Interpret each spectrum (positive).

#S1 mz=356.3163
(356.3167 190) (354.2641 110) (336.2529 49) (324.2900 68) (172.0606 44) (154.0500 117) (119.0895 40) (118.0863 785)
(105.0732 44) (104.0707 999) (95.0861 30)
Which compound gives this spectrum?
Ion C21H42NO3+, likely [M+H]+ of C21H41NO3; structure open. RT = 15.8 min.
Peak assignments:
356.3167 = C21H42NO3+ (precursor)
324.2900 = C20H38NO2+ (CH4O lost)
118.0863 = C5H12NO2+
104.0707 = C4H10NO2+

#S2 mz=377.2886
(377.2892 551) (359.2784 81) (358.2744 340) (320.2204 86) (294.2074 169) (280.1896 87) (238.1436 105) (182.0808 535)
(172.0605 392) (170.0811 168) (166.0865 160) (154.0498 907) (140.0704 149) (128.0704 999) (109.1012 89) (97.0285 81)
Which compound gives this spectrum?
Unassigned. RT = 15.7 min

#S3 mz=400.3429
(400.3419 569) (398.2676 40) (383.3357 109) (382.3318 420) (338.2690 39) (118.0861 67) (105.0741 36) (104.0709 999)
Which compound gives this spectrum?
Composition C23H46NO4+; not identified further. RT = 15.5 min.
Peak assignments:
400.3419 = C23H46NO4+ (precursor)
382.3318 = C23H44NO3+ (H2O lost)
118.0861 = C5H12NO2+
104.0709 = C4H10NO2+

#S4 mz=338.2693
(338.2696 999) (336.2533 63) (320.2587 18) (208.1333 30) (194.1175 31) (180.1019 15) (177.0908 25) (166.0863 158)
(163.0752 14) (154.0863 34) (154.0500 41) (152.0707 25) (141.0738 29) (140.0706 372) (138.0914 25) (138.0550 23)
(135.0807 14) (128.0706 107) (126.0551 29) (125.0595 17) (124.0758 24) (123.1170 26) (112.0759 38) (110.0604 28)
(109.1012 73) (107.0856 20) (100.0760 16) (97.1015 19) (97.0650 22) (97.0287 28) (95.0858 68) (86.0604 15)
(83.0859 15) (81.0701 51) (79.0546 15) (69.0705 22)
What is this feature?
Composition C20H36NO3+; not identified further. RT = 15.5 min.
Peak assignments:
338.2696 = C20H36NO3+ (precursor)
320.2587 = C20H34NO2+ (H2O lost)
208.1333 = C12H18NO2+
194.1175 = C11H16NO2+
177.0908 = C11H13O2+
166.0863 = C9H12NO2+
154.0863 = C8H12NO2+
154.0500 = C7H8NO3+
152.0707 = C8H10NO2+
140.0706 = C7H10NO2+
138.0914 = C8H12NO+
138.0550 = C7H8NO2+
128.0706 = C6H10NO2+
126.0551 = C6H8NO2+
125.0595 = C7H9O2+
124.0758 = C7H10NO+
123.1170 = C9H15+
112.0759 = C6H10NO+
110.0604 = C6H8NO+
109.1012 = C8H13+
107.0856 = C8H11+
100.0760 = C5H10NO+
97.1015 = C7H13+
97.0650 = C6H9O+
97.0287 = C5H5O2+
95.0858 = C7H11+
86.0604 = C4H8NO+
83.0859 = C6H11+
81.0701 = C6H9+
79.0546 = C6H7+
69.0705 = C5H9+

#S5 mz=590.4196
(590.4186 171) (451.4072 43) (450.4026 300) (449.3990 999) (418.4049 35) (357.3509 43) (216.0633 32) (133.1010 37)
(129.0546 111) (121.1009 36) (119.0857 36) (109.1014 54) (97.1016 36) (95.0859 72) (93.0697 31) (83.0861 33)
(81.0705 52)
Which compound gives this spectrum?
Composition C31H61NO7P+; not identified further. Likely class: Glycerophospholipids. RT = 15.8 min.
Peak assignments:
590.4186 = C31H61NO7P+ (precursor)
449.3990 = C29H53O3+
357.3509 = C26H45+
129.0546 = C6H9O3+
109.1014 = C8H13+
95.0859 = C7H11+
81.0705 = C6H9+

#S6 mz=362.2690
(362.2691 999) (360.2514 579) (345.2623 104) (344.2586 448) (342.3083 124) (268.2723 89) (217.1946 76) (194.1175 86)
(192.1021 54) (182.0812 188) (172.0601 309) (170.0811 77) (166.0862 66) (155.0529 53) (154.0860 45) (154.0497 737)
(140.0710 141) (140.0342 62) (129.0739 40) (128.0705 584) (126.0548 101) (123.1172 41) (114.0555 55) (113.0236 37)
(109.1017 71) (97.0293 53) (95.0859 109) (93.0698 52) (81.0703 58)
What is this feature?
Composition C22H36NO3+; not identified further. RT = 15.6 min.
Peak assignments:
362.2691 = C22H36NO3+ (precursor)
344.2586 = C22H34NO2+ (H2O lost)
217.1946 = C16H25+
194.1175 = C11H16NO2+
192.1021 = C11H14NO2+
182.0812 = C9H12NO3+
170.0811 = C8H12NO3+
166.0862 = C9H12NO2+
154.0860 = C8H12NO2+
154.0497 = C7H8NO3+
140.0710 = C7H10NO2+
140.0342 = C6H6NO3+
128.0705 = C6H10NO2+
126.0548 = C6H8NO2+
123.1172 = C9H15+
114.0555 = C5H8NO2+
113.0236 = C5H5O3+
109.1017 = C8H13+
97.0293 = C5H5O2+
95.0859 = C7H11+
93.0698 = C7H9+
81.0703 = C6H9+

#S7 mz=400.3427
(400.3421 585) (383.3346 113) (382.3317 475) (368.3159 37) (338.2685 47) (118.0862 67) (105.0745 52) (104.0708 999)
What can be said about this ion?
Composition C23H46NO4+; not identified further. RT = 15.6 min.
Peak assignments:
400.3421 = C23H46NO4+ (precursor)
382.3317 = C23H44NO3+ (H2O lost)
338.2685 = C20H36NO3+ (C3H10O lost)
118.0862 = C5H12NO2+
104.0708 = C4H10NO2+

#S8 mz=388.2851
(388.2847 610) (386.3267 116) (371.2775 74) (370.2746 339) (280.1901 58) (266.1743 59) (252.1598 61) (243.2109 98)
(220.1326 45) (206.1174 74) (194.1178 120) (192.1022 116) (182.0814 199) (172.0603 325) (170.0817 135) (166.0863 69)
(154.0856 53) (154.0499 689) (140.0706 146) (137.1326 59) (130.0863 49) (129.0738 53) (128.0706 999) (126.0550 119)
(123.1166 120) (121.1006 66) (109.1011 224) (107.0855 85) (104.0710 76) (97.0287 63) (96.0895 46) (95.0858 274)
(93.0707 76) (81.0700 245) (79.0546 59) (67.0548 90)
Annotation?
Ion C24H38NO3+, likely [M+H]+ of C24H37NO3; structure open. RT = 15.8 min.
Peak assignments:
388.2847 = C24H38NO3+ (precursor)
370.2746 = C24H36NO2+ (H2O lost)
280.1901 = C16H26NO3+
266.1743 = C15H24NO3+
252.1598 = C14H22NO3+
243.2109 = C18H27+
220.1326 = C13H18NO2+
206.1174 = C12H16NO2+
194.1178 = C11H16NO2+
192.1022 = C11H14NO2+
182.0814 = C9H12NO3+
170.0817 = C8H12NO3+
166.0863 = C9H12NO2+
154.0856 = C8H12NO2+
154.0499 = C7H8NO3+
140.0706 = C7H10NO2+
137.1326 = C10H17+
130.0863 = C6H12NO2+
128.0706 = C6H10NO2+
126.0550 = C6H8NO2+
123.1166 = C9H15+
121.1006 = C9H13+
109.1011 = C8H13+
107.0855 = C8H11+
104.0710 = C4H10NO2+
97.0287 = C5H5O2+
95.0858 = C7H11+
93.0707 = C7H9+
81.0700 = C6H9+
79.0546 = C6H7+
67.0548 = C5H7+

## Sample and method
Organism: Melophlus (sponge)
Preparation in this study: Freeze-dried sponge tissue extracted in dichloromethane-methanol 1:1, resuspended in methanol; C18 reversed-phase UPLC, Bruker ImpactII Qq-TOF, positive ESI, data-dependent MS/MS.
Study design: Marine sponges of many genera from several tropical locations were profiled by LC-MS/MS to study bromotyrosine alkaloids and their link to the microbiome. The design is observational, comparing sponge genera, with technical replicate injections per specimen.
This injection: material: frozen sponge tissue; setting: Guam; extract: dichloromethane-methanol (1:1); method: C18 reversed phase, positive ESI, Bruker ImpactII Qq-TOF
Title: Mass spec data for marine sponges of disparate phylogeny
